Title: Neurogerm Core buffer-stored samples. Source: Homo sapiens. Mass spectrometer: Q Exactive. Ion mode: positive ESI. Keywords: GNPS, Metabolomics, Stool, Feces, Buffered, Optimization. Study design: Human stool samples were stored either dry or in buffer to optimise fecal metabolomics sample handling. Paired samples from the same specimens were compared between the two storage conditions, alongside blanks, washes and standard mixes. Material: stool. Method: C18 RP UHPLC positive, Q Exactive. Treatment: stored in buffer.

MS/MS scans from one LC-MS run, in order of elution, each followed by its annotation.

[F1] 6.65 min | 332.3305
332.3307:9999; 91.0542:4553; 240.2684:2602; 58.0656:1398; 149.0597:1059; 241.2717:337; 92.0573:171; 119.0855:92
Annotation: Benzyl-dimethyl-tetradecylammonium, CCCCCCCCCCCCCC[N+](C)(C)Cc1ccccc1 or a close isomer (C23H42N, [M]+). Class: Benzene and substituted derivatives.
Fragment ions: 58.0656: C3H8N+ | 91.0542: C7H7+ | 240.2684: C16H34N+ (C7H8 lost) | 332.3307: precursor
Candidates for C23H42N [M]+, with the chance of each: 95% Benzyl-dimethyl-tetradecylammonium, CCCCCCCCCCCCCC[N+](C)(C)Cc1ccccc1 | 5% none of these

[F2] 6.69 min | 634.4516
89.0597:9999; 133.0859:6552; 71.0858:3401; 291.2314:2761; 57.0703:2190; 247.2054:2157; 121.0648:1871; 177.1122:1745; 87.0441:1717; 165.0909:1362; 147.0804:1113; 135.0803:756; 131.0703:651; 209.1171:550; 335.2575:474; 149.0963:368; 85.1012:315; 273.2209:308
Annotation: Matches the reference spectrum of Nonoxynol-9. Formula C33H60O10, ion [M+NH4]+, structure CCCCCCCCCc1ccc(OCCOCCOCCOCCOCCOCCOCCOCCOCCO)cc1. No standard was run, so an isomer is possible.
Fragment ions: 57.0703: C4H9+ | 71.0858: C5H11+ | 85.1012: C6H13+ | 87.0441: C4H7O2+ | 89.0597: C4H9O2+ | 121.0648: C8H9O+ | 131.0703: C6H11O3+ | 133.0859: C6H13O3+ | 135.0803: C9H11O+ | 147.0804: C10H11O+ | 149.0963: C10H13O+ | 165.0909: C10H13O2+ | 177.1122: C8H17O4+ | 209.1171: C12H17O3+ | 247.2054: C17H27O+ | 273.2209: C19H29O+ | 291.2314: C19H31O2+ | 335.2575: C21H35O3+

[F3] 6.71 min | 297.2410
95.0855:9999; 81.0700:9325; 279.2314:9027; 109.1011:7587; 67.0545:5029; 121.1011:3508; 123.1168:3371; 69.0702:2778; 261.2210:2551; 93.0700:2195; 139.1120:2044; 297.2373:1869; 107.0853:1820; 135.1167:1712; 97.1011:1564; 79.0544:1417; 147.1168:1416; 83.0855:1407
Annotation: The ion is C18H33O3+.
Fragment ions: 67.0545: C5H7+ | 69.0702: C5H9+ | 79.0544: C6H7+ | 81.0700: C6H9+ | 83.0855: C6H11+ | 93.0700: C7H9+ | 95.0855: C7H11+ | 97.1011: C7H13+ | 107.0853: C8H11+ | 109.1011: C8H13+ | 121.1011: C9H13+ | 123.1168: C9H15+ | 135.1167: C10H15+ | 139.1120: C9H15O+ | 147.1168: C11H15+ | 261.2210: C18H29O+ (2 H2O lost) | 279.2314: C18H31O2+ (H2O lost)

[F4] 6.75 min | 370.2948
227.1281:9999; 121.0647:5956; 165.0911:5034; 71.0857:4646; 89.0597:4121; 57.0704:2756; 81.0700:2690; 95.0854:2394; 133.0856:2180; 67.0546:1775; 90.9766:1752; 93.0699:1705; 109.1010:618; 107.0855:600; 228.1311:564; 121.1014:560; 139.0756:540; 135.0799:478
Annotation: Likely formula C21H36O4 ([M+NH4]+, ion C21H40NO4+). Class: Phenol ethers.
Fragment ions: 57.0704: C4H9+ | 67.0546: C5H7+ | 71.0857: C5H11+ | 81.0700: C6H9+ | 93.0699: C7H9+ | 95.0854: C7H11+ | 107.0855: C8H11+ | 109.1010: C8H13+ | 121.0647: C8H9O+ | 121.1014: C9H13+ | 135.0799: C9H11O+ | 139.0756: C8H11O2+ | 165.0911: C10H13O2+ | 227.1281: C12H19O4+
Candidates for C21H36O4 [M+NH4]+, with the chance of each: 30% CCCCCCC(C)(C)c1ccc(OCCOCCOCCO)cc1 | 70% none of these

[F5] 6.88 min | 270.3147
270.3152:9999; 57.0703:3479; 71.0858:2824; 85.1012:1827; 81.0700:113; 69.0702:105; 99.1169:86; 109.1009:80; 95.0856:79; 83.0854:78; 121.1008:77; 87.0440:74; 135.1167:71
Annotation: The ion is C18H40N+. Class: Organonitrogen compounds.
Fragment ions: 57.0703: C4H9+ | 71.0858: C5H11+ | 85.1012: C6H13+ | 270.3152: precursor

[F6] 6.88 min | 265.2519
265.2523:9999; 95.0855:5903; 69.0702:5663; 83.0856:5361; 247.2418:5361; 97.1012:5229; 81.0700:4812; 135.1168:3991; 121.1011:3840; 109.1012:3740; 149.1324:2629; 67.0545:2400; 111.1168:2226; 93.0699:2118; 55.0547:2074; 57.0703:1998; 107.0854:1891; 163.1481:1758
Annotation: The ion is C18H33O+. Class: Fatty Acyls.
Fragment ions: 55.0547: C4H7+ | 57.0703: C4H9+ | 67.0545: C5H7+ | 69.0702: C5H9+ | 81.0700: C6H9+ | 83.0856: C6H11+ | 93.0699: C7H9+ | 95.0855: C7H11+ | 97.1012: C7H13+ | 107.0854: C8H11+ | 109.1012: C8H13+ | 111.1168: C8H15+ | 121.1011: C9H13+ | 135.1168: C10H15+ | 149.1324: C11H17+ | 163.1481: C12H19+ | 247.2418: C18H31+ (H2O lost) | 265.2523: precursor

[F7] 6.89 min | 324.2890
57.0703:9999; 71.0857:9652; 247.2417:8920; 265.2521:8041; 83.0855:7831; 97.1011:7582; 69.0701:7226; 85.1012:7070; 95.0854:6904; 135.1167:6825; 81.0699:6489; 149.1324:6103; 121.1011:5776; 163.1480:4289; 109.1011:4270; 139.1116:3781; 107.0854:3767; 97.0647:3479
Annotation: Level 3: related to FA 18:1 amide, with +C2H2O (+42.0106 Da). (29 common, 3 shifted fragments) Formula C20H37NO2, [M+H]+. Most simply an acetyl group added, position undetermined. The link is tentative.
Fragment ions: 57.0703: C4H9+ | 69.0701: C5H9+ | 71.0857: C5H11+ | 81.0699: C6H9+ | 83.0855: C6H11+ | 85.1012: C6H13+ | 95.0854: C7H11+ | 97.0647: C6H9O+ | 97.1011: C7H13+ | 107.0854: C8H11+ | 109.1011: C8H13+ | 121.1011: C9H13+ | 135.1167: C10H15+ | 139.1116: C9H15O+ | 149.1324: C11H17+ | 163.1480: C12H19+ | 247.2417: C18H31+ (C2H7NO2 lost) | 265.2521: C18H33O+ (C2H5NO lost)

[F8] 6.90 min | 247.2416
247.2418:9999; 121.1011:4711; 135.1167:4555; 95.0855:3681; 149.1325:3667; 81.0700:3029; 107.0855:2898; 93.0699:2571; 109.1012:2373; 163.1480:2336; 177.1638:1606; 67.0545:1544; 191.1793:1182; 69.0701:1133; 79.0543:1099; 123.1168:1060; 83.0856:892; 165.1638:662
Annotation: The ion is C18H31+.
Fragment ions: 67.0545: C5H7+ | 69.0701: C5H9+ | 79.0543: C6H7+ | 81.0700: C6H9+ | 83.0856: C6H11+ | 93.0699: C7H9+ | 95.0855: C7H11+ | 107.0855: C8H11+ | 109.1012: C8H13+ | 121.1011: C9H13+ | 123.1168: C9H15+ | 135.1167: C10H15+ | 149.1325: C11H17+ (C7H14 lost) | 163.1480: C12H19+ (C6H12 lost) | 165.1638: C12H21+ (C6H10 lost) | 177.1638: C13H21+ (C5H10 lost) | 191.1793: C14H23+ (C4H8 lost) | 247.2418: precursor

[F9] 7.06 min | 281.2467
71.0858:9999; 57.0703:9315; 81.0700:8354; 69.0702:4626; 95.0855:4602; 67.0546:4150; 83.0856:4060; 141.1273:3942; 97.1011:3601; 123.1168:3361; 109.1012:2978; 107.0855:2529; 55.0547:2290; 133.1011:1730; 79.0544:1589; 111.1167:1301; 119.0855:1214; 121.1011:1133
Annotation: The ion is C18H33O2+. Class: Fatty Acyls.
Fragment ions: 55.0547: C4H7+ | 57.0703: C4H9+ | 67.0546: C5H7+ | 69.0702: C5H9+ | 71.0858: C5H11+ | 79.0544: C6H7+ | 81.0700: C6H9+ | 83.0856: C6H11+ | 95.0855: C7H11+ | 97.1011: C7H13+ | 107.0855: C8H11+ | 109.1012: C8H13+ | 111.1167: C8H15+ | 119.0855: C9H11+ | 121.1011: C9H13+ | 123.1168: C9H15+ | 133.1011: C10H13+ | 141.1273: C9H17O+

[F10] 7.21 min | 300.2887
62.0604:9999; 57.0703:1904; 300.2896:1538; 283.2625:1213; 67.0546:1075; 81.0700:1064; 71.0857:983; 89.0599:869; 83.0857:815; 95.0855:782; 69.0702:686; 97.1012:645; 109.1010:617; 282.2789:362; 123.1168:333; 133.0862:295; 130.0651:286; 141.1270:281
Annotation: [M+H]+, C18H37NO2, CCCCCCCCCCCCCCCC(=O)NCCO, Palmitoylethanolamide [level 2] In shorthand, NAE 16:0. Chain isomers are possible. Belongs to Organic acids and derivatives > Carboximidic acids and derivatives.
Fragment ions: 57.0703: C4H9+ | 62.0604: C2H8NO+ | 69.0702: C5H9+ | 71.0857: C5H11+ | 81.0700: C6H9+ | 83.0857: C6H11+ | 95.0855: C7H11+ | 97.1012: C7H13+ | 109.1010: C8H13+ | 123.1168: C9H15+ | 282.2789: C18H36NO+ (H2O lost) | 283.2625: C18H35O2+ (NH3 lost) | 300.2896: precursor

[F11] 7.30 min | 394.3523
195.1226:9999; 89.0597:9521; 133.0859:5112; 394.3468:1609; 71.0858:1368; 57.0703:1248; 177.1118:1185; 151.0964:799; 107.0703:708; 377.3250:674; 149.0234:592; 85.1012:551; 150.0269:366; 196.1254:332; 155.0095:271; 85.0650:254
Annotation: Likely formula C21H44O5 ([M+NH4]+, ion C21H48NO5+). Class: Organooxygen compounds.
Fragment ions: 57.0703: C4H9+ | 71.0858: C5H11+ | 85.1012: C6H13+ | 107.0703: C4H11O3+ | 151.0964: C6H15O4+ | 195.1226: C8H19O5+ | 377.3250: C21H45O5+ (NH3 lost)
Candidates for C21H44O5 [M+NH4]+, with the chance of each: 30% 2-[2-[2-(2-tridecoxyethoxy)ethoxy]ethoxy]ethanol, CCCCCCCCCCCCCOCCOCCOCCOCCO | 5% 2-[2-[2-[2-(11-methyldodecoxy)ethoxy]ethoxy]ethoxy]ethanol, CC(C)CCCCCCCCCCOCCOCCOCCOCCO | 65% none of these

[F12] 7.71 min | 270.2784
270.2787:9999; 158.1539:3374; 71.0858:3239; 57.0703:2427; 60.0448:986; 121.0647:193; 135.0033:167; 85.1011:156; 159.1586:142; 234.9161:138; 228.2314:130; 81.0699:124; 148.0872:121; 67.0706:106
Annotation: Likely formula C17H35NO ([M+H]+, ion C17H36NO+).
Fragment ions: 57.0703: C4H9+ | 60.0448: C2H6NO+ | 71.0858: C5H11+ | 85.1011: C6H13+ | 158.1539: C9H20NO+ | 270.2787: precursor
Candidates for C17H35NO [M+H]+, with the chance of each: 28% N,N-bis(2-ethylhexyl)formamide, CCCCC(CC)CN(C=O)CC(CC)CCCC | 6% N,N-dioctylformamide, CCCCCCCCN(C=O)CCCCCCCC | 4% N-octylnonanamide, CCCCCCCCNC(=O)CCCCCCCC | 62% none of these

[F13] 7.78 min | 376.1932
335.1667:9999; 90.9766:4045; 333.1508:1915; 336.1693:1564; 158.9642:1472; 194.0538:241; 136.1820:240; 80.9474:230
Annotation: Not annotated.

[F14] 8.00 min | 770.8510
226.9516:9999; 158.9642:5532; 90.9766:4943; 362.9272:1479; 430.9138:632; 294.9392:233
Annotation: Not annotated.

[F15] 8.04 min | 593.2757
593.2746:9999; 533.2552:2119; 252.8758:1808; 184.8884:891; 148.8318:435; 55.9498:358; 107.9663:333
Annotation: No annotation.

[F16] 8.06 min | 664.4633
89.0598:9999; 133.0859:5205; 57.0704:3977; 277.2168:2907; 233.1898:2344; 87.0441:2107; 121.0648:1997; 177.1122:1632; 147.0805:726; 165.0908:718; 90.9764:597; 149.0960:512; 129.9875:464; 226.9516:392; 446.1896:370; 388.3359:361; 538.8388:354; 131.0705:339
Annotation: Likely formula C34H62O11 ([M+NH4]+, ion C34H66NO11+).
Fragment ions: 57.0704: C4H9+ | 87.0441: C4H7O2+ | 89.0598: C4H9O2+ | 121.0648: C8H9O+ | 133.0859: C6H13O3+ | 147.0805: C10H11O+ | 149.0960: C10H13O+ | 165.0908: C10H13O2+ | 177.1122: C8H17O4+ | 233.1898: C16H25O+ | 277.2168: C18H29O2+
Candidates for C34H62O11 [M+NH4]+, with the chance of each: 48% Oxtoxynol-10, CC(C)(C)CC(C)(C)c1ccc(OCCOCCOCCOCCOCCOCCOCCOCCOCCOCCO)cc1 | 10% CCCCCCCCc1ccc(OCCOCCOCCOCCOCCOCCOCCOCCOCCOCCO)cc1 | 42% none of these

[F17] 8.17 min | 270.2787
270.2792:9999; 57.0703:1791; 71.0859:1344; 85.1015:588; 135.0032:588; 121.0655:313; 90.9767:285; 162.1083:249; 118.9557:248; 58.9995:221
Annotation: The ion is C17H36NO+.
Fragment ions: 57.0703: C4H9+ | 71.0859: C5H11+ | 85.1015: C6H13+ | 270.2792: precursor

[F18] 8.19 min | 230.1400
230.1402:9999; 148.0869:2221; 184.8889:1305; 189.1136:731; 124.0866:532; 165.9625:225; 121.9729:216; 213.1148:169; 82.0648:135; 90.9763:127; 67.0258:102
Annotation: The ion is C12H16N5+.
Fragment ions: 82.0648: C5H8N+ | 124.0866: C6H10N3+ | 148.0869: C8H10N3+ (C4H6N2 lost) | 189.1136: C10H13N4+ (C2H3N lost) | 230.1402: precursor

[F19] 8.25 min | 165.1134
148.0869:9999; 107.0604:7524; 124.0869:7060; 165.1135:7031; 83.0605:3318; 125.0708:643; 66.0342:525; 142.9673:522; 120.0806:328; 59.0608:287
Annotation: The ion is C8H13N4+.
Fragment ions: 66.0342: C4H4N+ (C4H9N3 lost) | 83.0605: C4H7N2+ (C4H6N2 lost) | 107.0604: C6H7N2+ (C2H6N2 lost) | 124.0869: C6H10N3+ (C2H3N lost) | 148.0869: C8H10N3+ (NH3 lost) | 165.1135: precursor

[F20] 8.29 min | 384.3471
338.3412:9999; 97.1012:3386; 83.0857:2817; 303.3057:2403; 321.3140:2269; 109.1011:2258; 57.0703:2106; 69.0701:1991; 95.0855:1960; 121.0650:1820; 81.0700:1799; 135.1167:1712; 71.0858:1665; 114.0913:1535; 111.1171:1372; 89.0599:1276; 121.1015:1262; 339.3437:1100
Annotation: Likely formula C23H45NO3 ([M+H]+, ion C23H46NO3+).
Fragment ions: 57.0703: C4H9+ | 69.0701: C5H9+ | 71.0858: C5H11+ | 81.0700: C6H9+ | 83.0857: C6H11+ | 95.0855: C7H11+ | 97.1012: C7H13+ | 109.1011: C8H13+ | 111.1171: C8H15+ | 114.0913: C6H12NO+ | 121.0650: C8H9O+ | 121.1015: C9H13+ | 135.1167: C10H15+ | 303.3057: C22H39+ (CH7NO3 lost) | 321.3140: C22H41O+ (CH5NO2 lost) | 338.3412: C22H44NO+ (CH2O2 lost)
